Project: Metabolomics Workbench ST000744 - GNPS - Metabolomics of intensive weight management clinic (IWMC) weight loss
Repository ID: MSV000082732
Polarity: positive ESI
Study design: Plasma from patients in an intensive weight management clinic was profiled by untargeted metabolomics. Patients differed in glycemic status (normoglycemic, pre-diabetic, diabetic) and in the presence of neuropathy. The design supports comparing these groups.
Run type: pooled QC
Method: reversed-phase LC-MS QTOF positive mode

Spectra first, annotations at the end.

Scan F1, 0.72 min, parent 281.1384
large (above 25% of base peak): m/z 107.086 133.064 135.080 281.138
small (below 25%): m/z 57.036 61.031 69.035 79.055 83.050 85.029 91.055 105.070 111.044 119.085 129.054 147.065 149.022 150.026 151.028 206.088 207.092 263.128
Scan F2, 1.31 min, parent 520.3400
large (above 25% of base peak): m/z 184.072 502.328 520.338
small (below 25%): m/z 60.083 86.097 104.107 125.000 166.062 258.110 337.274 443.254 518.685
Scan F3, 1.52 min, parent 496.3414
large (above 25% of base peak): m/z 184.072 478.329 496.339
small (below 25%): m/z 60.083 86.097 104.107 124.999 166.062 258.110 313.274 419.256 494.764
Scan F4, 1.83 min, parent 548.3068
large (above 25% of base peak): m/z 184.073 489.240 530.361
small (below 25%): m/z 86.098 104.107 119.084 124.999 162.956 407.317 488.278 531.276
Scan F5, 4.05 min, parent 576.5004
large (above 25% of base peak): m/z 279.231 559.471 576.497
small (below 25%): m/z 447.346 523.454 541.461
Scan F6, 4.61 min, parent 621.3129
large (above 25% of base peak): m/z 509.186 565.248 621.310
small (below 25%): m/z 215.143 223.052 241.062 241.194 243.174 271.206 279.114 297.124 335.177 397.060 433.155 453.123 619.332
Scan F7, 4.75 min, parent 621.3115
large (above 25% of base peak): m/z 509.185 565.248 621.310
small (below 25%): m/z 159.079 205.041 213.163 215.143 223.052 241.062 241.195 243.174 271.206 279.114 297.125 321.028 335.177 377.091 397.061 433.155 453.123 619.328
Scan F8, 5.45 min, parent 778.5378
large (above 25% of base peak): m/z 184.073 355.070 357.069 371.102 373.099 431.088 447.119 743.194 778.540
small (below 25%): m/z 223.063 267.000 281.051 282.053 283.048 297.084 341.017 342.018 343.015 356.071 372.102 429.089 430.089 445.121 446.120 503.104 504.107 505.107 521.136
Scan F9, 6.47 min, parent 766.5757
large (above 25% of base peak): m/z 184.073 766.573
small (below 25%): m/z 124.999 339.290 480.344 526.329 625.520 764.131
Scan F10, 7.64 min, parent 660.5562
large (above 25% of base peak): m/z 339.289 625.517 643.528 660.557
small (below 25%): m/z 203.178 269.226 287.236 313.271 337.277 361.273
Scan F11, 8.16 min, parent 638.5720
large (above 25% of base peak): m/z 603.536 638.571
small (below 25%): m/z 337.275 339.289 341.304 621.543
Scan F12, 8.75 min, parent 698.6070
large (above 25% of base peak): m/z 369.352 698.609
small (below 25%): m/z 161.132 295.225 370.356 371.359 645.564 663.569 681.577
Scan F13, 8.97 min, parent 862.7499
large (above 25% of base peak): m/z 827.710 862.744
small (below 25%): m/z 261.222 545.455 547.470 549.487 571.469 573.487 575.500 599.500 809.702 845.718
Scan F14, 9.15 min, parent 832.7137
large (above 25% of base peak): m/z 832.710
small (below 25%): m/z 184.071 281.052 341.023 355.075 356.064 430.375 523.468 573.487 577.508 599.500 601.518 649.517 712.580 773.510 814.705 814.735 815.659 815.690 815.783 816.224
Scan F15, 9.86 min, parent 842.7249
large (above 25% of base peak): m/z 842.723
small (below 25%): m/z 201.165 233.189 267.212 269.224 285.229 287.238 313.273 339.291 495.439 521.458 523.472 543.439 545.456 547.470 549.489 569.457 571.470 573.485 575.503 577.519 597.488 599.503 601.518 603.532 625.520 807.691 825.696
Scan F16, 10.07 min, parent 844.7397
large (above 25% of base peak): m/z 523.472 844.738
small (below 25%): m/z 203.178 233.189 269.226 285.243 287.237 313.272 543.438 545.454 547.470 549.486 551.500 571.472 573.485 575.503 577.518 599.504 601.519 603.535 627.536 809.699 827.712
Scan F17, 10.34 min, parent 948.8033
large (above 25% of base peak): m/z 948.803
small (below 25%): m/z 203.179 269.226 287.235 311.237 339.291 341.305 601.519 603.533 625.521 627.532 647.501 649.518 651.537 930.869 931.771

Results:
F1 (281.1384): Composition C15H21O5+; not identified further.
Fragment ions: 83.050 C5H7O+ | 85.029 C4H5O2+ | 91.055 C7H7+ | 105.070 C8H9+ | 107.086 C8H11+ | 111.044 C6H7O2+ | 119.085 C9H11+ | 129.054 C6H9O3+ | 133.064 C9H9O+ | 135.080 C9H11O+ | 147.065 C6H11O4+ | 149.022 C8H5O3+ | 263.128 C15H19O4+ loss of H2O | 281.138 C15H21O5+ precursor
F2 (520.3400): lysophosphatidylcholine; LPC 18:2; C26H50NO7P; [M+H]+. The chain is known only by its carbons and double bonds.
Fragment ions: 86.097 C5H12N+ | 104.107 C5H14NO+ | 125.000 C2H6O4P+ | 166.062 C5H13NO3P+ | 184.072 C5H15NO4P+ | 258.110 C8H21NO6P+ | 337.274 C21H37O3+ | 443.254 C23H40O6P+ loss of C3H11NO | 502.328 C26H49NO6P+ loss of H2O | 520.338 C26H51NO7P+ precursor
F3 (496.3414): Fragments are those of a lysophosphatidylcholine. Mass fits LPC 16:0, C24H50NO7P, as [M+H]+.
Fragment ions: 86.097 C5H12N+ | 104.107 C5H14NO+ | 124.999 C2H6O4P+ | 166.062 C5H13NO3P+ | 184.072 C5H15NO4P+ | 258.110 C8H21NO6P+ | 313.274 C19H37O3+ | 419.256 C21H40O6P+ loss of C3H11NO | 478.329 C24H49NO6P+ loss of H2O | 496.339 C24H51NO7P+ precursor
F4 (548.3068): Level 4: C22H42N7O9+.
Fragment ions: 104.107 C5H14NO+ | 119.084 C9H11+ | 489.240 C20H35N5O9+• | 531.276 C22H39N6O9+ loss of NH3
F5 (576.5004): Ion C36H66NO4+, likely [M+NH4]+ of C36H62O4; structure open. Class: Fatty Acyls.
Fragment ions: 279.231 C18H31O2+ | 447.346 C28H47O4+ | 541.461 C36H61O3+ loss of H2O + NH3 | 559.471 C36H63O4+ loss of NH3 | 576.497 C36H66NO4+ precursor
F6 (621.3129): Ion C33H51O7P2+, likely [M+H]+ of C33H50O7P2; structure open.
Chance of each structure for C33H50O7P2 [M+H]+: CC(C)(C)c1ccc(OP2OCC3(CO2)COP(=O)(Oc2ccc(C(C)(C)C)cc2C(C)(C)C)OC3)c(C(C)(C)C)c1 0.30 | CC(C)(C)c1ccc(OP2(=O)OCC3(CO2)COP(=O)(c2ccc(C(C)(C)C)cc2C(C)(C)C)OC3)c(C(C)(C)C)c1 (in silico) 0.04 | something else 0.66
Fragment ions: 215.143 C15H19O+ | 223.052 C11H12O3P+ | 271.206 C19H27O+ | 279.114 C15H20O3P+ | 335.177 C19H28O3P+ | 397.060 C17H19O7P2+ | 433.155 C19H31O7P2+ | 453.123 C21H27O7P2+ | 509.186 C25H35O7P2+ | 565.248 C29H43O7P2+ loss of C4H8 | 621.310 C33H51O7P2+ precursor
F7 (621.3115): Ion C33H51O7P2+, likely [M+H]+ of C33H50O7P2; structure open.
Chance of each structure for C33H50O7P2 [M+H]+: CC(C)(C)c1ccc(OP2OCC3(CO2)COP(=O)(Oc2ccc(C(C)(C)C)cc2C(C)(C)C)OC3)c(C(C)(C)C)c1 0.30 | CC(C)(C)c1ccc(OP2(=O)OCC3(CO2)COP(=O)(c2ccc(C(C)(C)C)cc2C(C)(C)C)OC3)c(C(C)(C)C)c1 (in silico) 0.04 | something else 0.66
Fragment ions: 215.143 C15H19O+ | 223.052 C11H12O3P+ | 271.206 C19H27O+ | 279.114 C15H20O3P+ | 397.061 C17H19O7P2+ | 433.155 C19H31O7P2+ | 453.123 C21H27O7P2+ | 509.185 C25H35O7P2+ | 565.248 C29H43O7P2+ loss of C4H8 | 621.310 C33H51O7P2+ precursor
F8 (778.5378): Lipid: PC 36:6 (C44H76NO8P, [M+H]+).
Fragment ions: 184.073 C5H15NO4P+ | 223.063 C14H9NO2+• | 283.048 C15H9NO5+• | 371.102 C20H20O5P+ | 778.540 C44H77NO8P+ precursor
F9 (766.5757): Lipid: PC O-36:5 (C44H80NO7P, [M+H]+). Only the total of carbons and double bonds is known.
Fragment ions: 124.999 C2H6O4P+ | 184.073 C5H15NO4P+ | 339.290 C21H39O3+ | 480.344 C24H51NO6P+ | 526.329 C28H49NO6P+ | 625.520 C41H69O4+ | 766.573 C44H81NO7P+ precursor
F10 (660.5562): Level 3: DG 18:1_20:4 | C41H70O5 | [M+NH4]+.
Fragment ions: 203.178 C15H23+ | 269.226 C20H29+ | 287.236 C20H31O+ | 339.289 C21H39O3+ | 361.273 C23H37O3+ | 625.517 C41H69O4+ loss of H2O + NH3 | 643.528 C41H71O5+ loss of NH3 | 660.557 C41H74NO5+ precursor
F11 (638.5720): Ion C39H76NO5+, likely [M+NH4]+ of C39H72O5; structure open. Class: Glycerolipids.
Fragment ions: 339.289 C21H39O3+ | 341.304 C21H41O3+ | 603.536 C39H71O4+ loss of H2O + NH3 | 638.571 C39H76NO5+ precursor
F12 (698.6070): Ion C45H80NO4+, likely [M+NH4]+ of C45H76O4; structure open.
Fragment ions: 369.352 C27H45+ | 663.569 C45H75O3+ loss of H2O + NH3 | 681.577 C45H77O4+ loss of NH3 | 698.609 C45H80NO4+ precursor
F13 (862.7499): Ion C53H100NO7+, likely [M+NH4]+ of C53H96O7; structure open.
Fragment ions: 261.222 C18H29O+ | 545.455 C35H61O4+ | 549.487 C35H65O4+ | 573.487 C37H65O4+ | 809.702 C53H93O5+ loss of 2 H2O + NH3 | 827.710 C53H95O6+ loss of H2O + NH3 | 862.744 C53H100NO7+ precursor
F14 (832.7137): Level 3: PC O-40:0 | C48H98NO7P | [M+H]+. Sum composition; the individual chains are not resolved.
Fragment ions: 649.517 C36H74O7P+ | 814.705 C48H97NO6P+ loss of H2O | 815.690 C48H96O7P+ loss of NH3 | 832.710 C48H99NO7P+ precursor
F15 (842.7249): Composition C53H96NO6+; not identified further.
Fragment ions: 233.189 C16H25O+ | 287.238 C20H31O+ | 313.273 C19H37O3+ | 495.439 C31H59O4+ | 523.472 C33H63O4+ | 543.439 C35H59O4+ | 545.456 C35H61O4+ | 547.470 C35H63O4+ | 549.489 C35H65O4+ | 569.457 C37H61O4+ | 571.470 C37H63O4+ | 573.485 C37H65O4+ | 575.503 C37H67O4+ | 577.519 C37H69O4+ | 597.488 C39H65O4+ | 599.503 C39H67O4+ | 601.518 C39H69O4+ | 603.532 C39H71O4+ | 625.520 C41H69O4+ | 825.696 C53H93O6+ loss of NH3 | 842.723 C53H96NO6+ precursor
F16 (844.7397): Level 3: TG 50:4 | C53H94O6 | [M+NH4]+. Sum composition; the individual chains are not resolved.
Fragment ions: 269.226 C20H29+ | 285.243 C17H33O3+ | 287.237 C20H31O+ | 313.272 C19H37O3+ | 523.472 C33H63O4+ | 545.454 C35H61O4+ | 547.470 C35H63O4+ | 549.486 C35H65O4+ | 551.500 C35H67O4+ | 571.472 C37H63O4+ | 573.485 C37H65O4+ | 575.503 C37H67O4+ | 577.518 C37H69O4+ | 599.504 C39H67O4+ | 603.535 C39H71O4+ | 827.712 C53H95O6+ loss of NH3 | 844.738 C53H98NO6+ precursor
F17 (948.8033): Lipid: TG 58:8 (C61H102O6, [M+NH4]+).
Fragment ions: 203.179 C15H23+ | 269.226 C20H29+ | 287.235 C20H31O+ | 311.237 C22H31O+ | 341.305 C21H41O3+ | 601.519 C39H69O4+ | 603.533 C39H71O4+ | 625.521 C41H69O4+ | 627.532 C41H71O4+ | 647.501 C43H67O4+ | 649.518 C43H69O4+ | 651.537 C43H71O4+ | 931.771 C61H103O6+ loss of NH3 | 948.803 C61H106NO6+ precursor
